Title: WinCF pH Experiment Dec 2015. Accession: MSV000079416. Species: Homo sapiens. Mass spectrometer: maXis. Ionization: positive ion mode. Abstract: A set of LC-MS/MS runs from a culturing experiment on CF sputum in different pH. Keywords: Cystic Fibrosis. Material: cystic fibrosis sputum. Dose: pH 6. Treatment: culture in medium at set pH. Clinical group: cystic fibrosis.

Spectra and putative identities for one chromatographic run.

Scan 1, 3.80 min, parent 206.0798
95.049 [0.09]; 97.968 [0.10]; 103.056 [0.22]; 105.069 [0.12] (C8H9+ loss of C3H3NO3); 115.055 [0.23] (C9H7+ loss of C2H5NO3); 116.047 [0.11]; 117.057 [0.24] (C8H7N+•); 118.064 [0.62] (C8H8N+ loss of C3H4O3); 119.067 [0.20]; 120.076 [0.09]; 124.084 [0.11]; 130.065 [1.00] (C9H8N+ loss of C2H4O3); 131.070 [0.09]; 131.830 [0.10]; 132.081 [0.26] (C9H10N+ loss of C2H2O3); 133.079 [0.09]; 135.065 [0.08]; 138.071 [0.08]; 140.050 [0.09]; 142.064 [0.12] (C10H8N+ loss of CH2O2 + H2O); 143.072 [0.30] (C10H9N+•); 144.079 [0.16] (C10H10N+ loss of CH2O3); 146.060 [0.10] (C9H8NO+ loss of C2H4O2); 147.940 [0.13]; 149.108 [0.09]; 157.990 [0.12]; 158.102 [0.14]; 160.078 [0.13]; 166.063 [0.09]; 170.056 [0.29]; 193.110 [0.10]
Interpretation: C11H11NO3, [M+H]+: Indolelactic acid or an isomer (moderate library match). c1cccc2[nH]cc(CC(O)C(=O)O)c12. (Indoles and derivatives)

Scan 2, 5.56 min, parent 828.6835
118.091 [0.15]; 136.007 [0.07]; 136.063 [0.08]; 184.072 [1.00]; 185.077 [0.16]; 239.141 [0.08]; 264.263 [0.09]; 276.107 [0.11]; 294.243 [0.13] (C18H32NO2+); 322.070 [0.09]; 365.273 [0.14]; 366.146 [0.13]; 395.399 [0.11]; 397.865 [0.12]; 400.789 [0.07]; 411.265 [0.09]; 418.829 [0.12]; 452.287 [0.09]; 463.705 [0.10]; 501.892 [0.09]; 565.804 [0.12]; 566.542 [0.08]; 615.355 [0.09]; 618.742 [0.08]; 630.617 [0.08] (C42H80NO2+ loss of C6H15O5P); 631.631 [0.08]; 639.137 [0.08]; 642.730 [0.12]; 650.620 [0.09] (C45H80NO+ loss of C3H15O6P); 690.638 [0.17] (C44H84NO4+ loss of C4H11O3P); 729.935 [0.08]; 764.768 [0.09]; 780.588 [0.08]; 787.841 [0.10]; 825.532 [0.10]; 826.681 [0.08]
Interpretation: Lipid: PC O-40:2 (C48H94NO7P, [M+H]+).

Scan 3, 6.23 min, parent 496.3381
104.109 [0.33]; 105.117 [0.12]; 125.016 [0.08]; 126.036 [0.07]; 128.107 [0.08] (C7H14NO+); 149.069 [0.09]; 152.030 [0.07]; 162.066 [0.07]; 163.054 [0.07] (C13H7+); 179.124 [0.08]; 184.071 [1.00]; 185.074 [0.14]; 186.074 [0.14]; 214.982 [0.07]; 238.039 [0.07]; 240.092 [0.07]; 245.902 [0.07]; 259.252 [0.06]; 276.048 [0.07]; 280.159 [0.06]; 311.123 [0.09] (C12H24O7P+ loss of C12H27N); 313.230 [0.09]; 343.065 [0.06]; 365.091 [0.06]; 365.140 [0.06]; 379.373 [0.08]; 396.229 [0.06]; 432.126 [0.13]; 436.202 [0.06]; 437.129 [0.07]; 437.201 [0.08]; 440.310 [0.08] (C21H47NO6P+ loss of C3H4O); 456.185 [0.07]; 474.512 [0.07]; 494.292 [0.06]; 496.335 [0.17] (C24H51NO7P+ precursor)
Interpretation: The ion is C24H51NO7P+. Likely class: Glycerophospholipids.

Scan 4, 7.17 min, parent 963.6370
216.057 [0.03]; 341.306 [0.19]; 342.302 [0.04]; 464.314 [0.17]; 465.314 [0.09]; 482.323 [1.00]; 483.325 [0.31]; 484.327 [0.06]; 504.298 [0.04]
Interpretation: The ion is C46H97N2O14P2+. Likely class: Glycerophospholipids.

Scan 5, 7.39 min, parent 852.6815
94.077 [0.08]; 138.057 [0.06]; 174.037 [0.05]; 183.943 [0.06]; 184.072 [1.00]; 185.073 [0.12]; 203.980 [0.08]; 204.085 [0.15]; 205.120 [0.06] (C13H17O2+); 255.114 [0.06]; 273.054 [0.06]; 283.021 [0.07]; 290.087 [0.06]; 290.989 [0.06]; 341.303 [0.09] (C21H41O3+); 367.147 [0.06]; 368.136 [0.07]; 384.143 [0.05]; 415.264 [0.07] (C29H35O2+); 478.478 [0.05]; 555.369 [0.07]; 567.417 [0.05] (C33H60O5P+); 569.280 [0.05]; 578.538 [0.05]; 579.533 [0.06] (C37H71O4+); 615.788 [0.06]; 676.537 [0.05]; 704.393 [0.05]; 752.524 [0.06]; 759.438 [0.06]; 782.583 [0.05]; 791.601 [0.07]; 808.015 [0.09]; 821.054 [0.07]; 850.493 [0.06]; 852.675 [0.19] (C50H95NO7P+ precursor)
Interpretation: Level 3: PC O-42:4 | C50H94NO7P | [M+H]+.

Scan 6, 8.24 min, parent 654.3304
119.090 [0.14]; 124.082 [0.15]; 151.149 [0.17]; 172.117 [0.12]; 186.070 [0.15] (C3H12N3O6+); 190.092 [0.12]; 211.091 [0.13] (C6H15N2O6+); 227.224 [0.12]; 258.277 [0.17]; 262.253 [0.13] (C18H32N+); 269.224 [0.15]; 270.312 [0.12]; 301.210 [0.12]; 339.305 [0.12] (C25H39+); 343.219 [0.12]; 366.136 [0.12]; 369.349 [0.13]; 372.288 [0.16]; 373.291 [0.16]; 379.253 [0.14]; 388.065 [0.14]; 399.274 [0.13]; 469.127 [0.15] (C17H24N3NaO11+•); 478.350 [0.13]; 505.344 [0.14] (C25H49N2O8+ loss of C3N3NaO3); 512.492 [0.12]; 515.400 [0.13]; 525.188 [0.20] (C21H32N3NaO11+•); 526.180 [0.13]; 574.438 [0.18]; 581.239 [1.00] (C24H38N4NaO11+ loss of C4H11N); 582.248 [0.39] (C24H39N4NaO11+•); 583.245 [0.31]; 637.301 [0.63] (C28H46N4NaO11+ loss of NH3); 638.311 [0.43] (C28H47N4NaO11+•); 639.315 [0.14]
Interpretation: Formula only (level 4): C28H49N5O11, [M+Na]+.

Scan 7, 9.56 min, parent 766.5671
146.980 [0.06]; 164.008 [0.07]; 184.072 [1.00]; 185.076 [0.13]; 186.077 [0.07]; 341.304 [0.06] (C21H41O3+); 508.544 [0.04] (C34H70NO+); 625.524 [0.05]; 626.524 [0.03]; 627.531 [0.12] (C41H71O4+ loss of C3H10NO3P); 628.535 [0.11]; 707.496 [0.07] (C41H72O7P+ loss of C3H9N); 709.517 [0.06]; 710.516 [0.03]; 762.587 [0.03]; 766.570 [0.03] (C44H81NO7P+ precursor)
Interpretation: The ion is C44H81NO7P+. Likely class: Glycerophospholipids.

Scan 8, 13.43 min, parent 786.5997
104.104 [0.04]; 120.986 [0.05]; 167.108 [0.04]; 172.073 [0.06] (C4H15NO4P+); 174.806 [0.04]; 184.072 [1.00]; 184.113 [0.04] (C13H14N+); 185.075 [0.14]; 187.081 [0.05]; 222.894 [0.05]; 237.181 [0.04]; 273.950 [0.04]; 302.014 [0.04]; 307.926 [0.06]; 319.261 [0.05] (C21H35O2+); 339.285 [0.05]; 416.947 [0.04]; 425.253 [0.05]; 436.277 [0.04]; 445.938 [0.05]; 506.091 [0.04]; 506.351 [0.05]; 529.133 [0.04]; 552.305 [0.04]; 557.428 [0.07] (C32H62O5P+); 563.027 [0.04]; 567.763 [0.05]; 594.827 [0.04]; 599.067 [0.04]; 604.534 [0.04]; 605.548 [0.13] (C39H73O4+ loss of C5H12NO4P); 614.142 [0.04]; 646.606 [0.04]; 648.590 [0.04] (C41H78NO4+ loss of C3H7O4P); 649.638 [0.04]; 784.566 [0.06]
Interpretation: The ion is C44H85NO8P+. Likely class: Glycerophospholipids.
